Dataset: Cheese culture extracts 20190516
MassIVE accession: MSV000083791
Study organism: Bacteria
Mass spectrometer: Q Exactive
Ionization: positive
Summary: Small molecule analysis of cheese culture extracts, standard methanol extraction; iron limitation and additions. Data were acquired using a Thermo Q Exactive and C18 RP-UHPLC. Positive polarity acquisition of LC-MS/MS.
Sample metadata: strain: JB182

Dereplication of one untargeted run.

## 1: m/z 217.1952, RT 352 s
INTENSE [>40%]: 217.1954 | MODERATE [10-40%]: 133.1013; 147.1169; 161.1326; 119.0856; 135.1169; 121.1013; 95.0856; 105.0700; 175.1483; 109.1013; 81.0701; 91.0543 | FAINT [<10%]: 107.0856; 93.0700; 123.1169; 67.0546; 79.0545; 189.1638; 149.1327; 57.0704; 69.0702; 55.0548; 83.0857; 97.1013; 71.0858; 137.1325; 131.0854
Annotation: Ion formula C16H25+; adduct and structure open.
Assigned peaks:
217.1954 = precursor
189.1638 = C14H21+ (loss of C2H4)
175.1483 = C13H19+ (loss of C3H6)
161.1326 = C12H17+ (loss of C4H8)
149.1327 = C11H17+ (loss of C5H8)
147.1169 = C11H15+ (loss of C5H10)
137.1325 = C10H17+ (loss of C6H8)
135.1169 = C10H15+ (loss of C6H10)
133.1013 = C10H13+ (loss of C6H12)
123.1169 = C9H15+ (loss of C7H10)
121.1013 = C9H13+ (loss of C7H12)
119.0856 = C9H11+ (loss of C7H14)
109.1013 = C8H13+
107.0856 = C8H11+
105.0700 = C8H9+
97.1013 = C7H13+
95.0856 = C7H11+
93.0700 = C7H9+
91.0543 = C7H7+
83.0857 = C6H11+
81.0701 = C6H9+
79.0545 = C6H7+
71.0858 = C5H11+
69.0702 = C5H9+
67.0546 = C5H7+
57.0704 = C4H9+
55.0548 = C4H7+

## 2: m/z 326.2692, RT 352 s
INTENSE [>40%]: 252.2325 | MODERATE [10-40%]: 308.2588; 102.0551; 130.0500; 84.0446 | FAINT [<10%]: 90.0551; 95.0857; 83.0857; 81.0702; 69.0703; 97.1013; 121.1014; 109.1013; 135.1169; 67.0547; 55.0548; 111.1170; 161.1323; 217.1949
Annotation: Ion formula C19H36NO3+; adduct and structure open.
Assigned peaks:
308.2588 = C19H34NO2+ (loss of H2O)
252.2325 = C16H30NO+ (loss of C3H6O2)
135.1169 = C10H15+
130.0500 = C5H8NO3+
121.1014 = C9H13+
109.1013 = C8H13+
102.0551 = C4H8NO2+
97.1013 = C7H13+
95.0857 = C7H11+
90.0551 = C3H8NO2+
84.0446 = C4H6NO+
83.0857 = C6H11+
81.0702 = C6H9+
69.0703 = C5H9+
67.0547 = C5H7+

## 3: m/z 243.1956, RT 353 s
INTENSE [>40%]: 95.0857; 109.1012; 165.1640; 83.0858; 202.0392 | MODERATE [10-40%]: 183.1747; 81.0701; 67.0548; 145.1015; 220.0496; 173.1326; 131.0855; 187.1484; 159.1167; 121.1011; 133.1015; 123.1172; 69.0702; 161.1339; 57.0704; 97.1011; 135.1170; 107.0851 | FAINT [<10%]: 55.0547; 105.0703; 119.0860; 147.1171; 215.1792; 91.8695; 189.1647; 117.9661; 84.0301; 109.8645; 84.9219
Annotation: Ion formula C14H27O3+; adduct and structure open.
Possible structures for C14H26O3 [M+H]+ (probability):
[(Z)-12-hydroxydodec-9-enyl] acetate, CC(=O)OCCCCCCCCC=CCCO: 0.15
not listed: 0.85
Assigned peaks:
189.1647 = C14H21+ (loss of 3 H2O)
183.1747 = C12H23O+ (loss of C2H4O2)
173.1326 = C13H17+ (loss of CH10O3)
165.1640 = C12H21+ (loss of C2H6O3)
159.1167 = C12H15+ (loss of C2H12O3)
147.1171 = C11H15+ (loss of C3H12O3)
145.1015 = C11H13+ (loss of C3H14O3)
133.1015 = C10H13+
131.0855 = C10H11+
123.1172 = C9H15+
121.1011 = C9H13+
119.0860 = C9H11+
109.1012 = C8H13+
107.0851 = C8H11+
105.0703 = C8H9+
97.1011 = C7H13+
95.0857 = C7H11+
83.0858 = C6H11+
81.0701 = C6H9+
69.0702 = C5H9+
67.0548 = C5H7+
57.0704 = C4H9+
55.0547 = C4H7+

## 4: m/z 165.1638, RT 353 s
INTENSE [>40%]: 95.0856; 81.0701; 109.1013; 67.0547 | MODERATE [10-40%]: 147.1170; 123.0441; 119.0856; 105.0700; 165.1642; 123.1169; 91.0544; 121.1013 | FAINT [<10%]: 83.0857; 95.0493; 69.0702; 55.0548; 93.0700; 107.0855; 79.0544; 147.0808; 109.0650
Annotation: Ion formula C12H21+; adduct and structure open.
Assigned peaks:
165.1642 = precursor
123.1169 = C9H15+ (loss of C3H6)
121.1013 = C9H13+ (loss of C3H8)
109.1013 = C8H13+ (loss of C4H8)
107.0855 = C8H11+ (loss of C4H10)
95.0856 = C7H11+ (loss of C5H10)
93.0700 = C7H9+ (loss of C5H12)
83.0857 = C6H11+ (loss of C6H10)
81.0701 = C6H9+ (loss of C6H12)
79.0544 = C6H7+ (loss of C6H14)
69.0702 = C5H9+ (loss of C7H12)
67.0547 = C5H7+ (loss of C7H14)
55.0548 = C4H7+

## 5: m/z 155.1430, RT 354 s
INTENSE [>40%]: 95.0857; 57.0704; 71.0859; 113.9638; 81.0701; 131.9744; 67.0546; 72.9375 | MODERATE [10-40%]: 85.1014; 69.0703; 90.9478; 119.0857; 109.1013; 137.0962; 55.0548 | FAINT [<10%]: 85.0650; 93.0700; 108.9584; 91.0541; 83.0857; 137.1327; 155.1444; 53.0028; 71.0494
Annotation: Ion formula C10H19O+; adduct and structure open.
Assigned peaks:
155.1444 = precursor
137.1327 = C10H17+ (loss of H2O)
109.1013 = C8H13+ (loss of C2H6O)
95.0857 = C7H11+ (loss of C3H8O)
93.0700 = C7H9+ (loss of C3H10O)
85.1014 = C6H13+ (loss of C4H6O)
85.0650 = C5H9O+ (loss of C5H10)
83.0857 = C6H11+ (loss of C4H8O)
81.0701 = C6H9+ (loss of C4H10O)
71.0859 = C5H11+ (loss of C5H8O)
69.0703 = C5H9+ (loss of C5H10O)
67.0546 = C5H7+ (loss of C5H12O)
57.0704 = C4H9+ (loss of C6H10O)
55.0548 = C4H7+
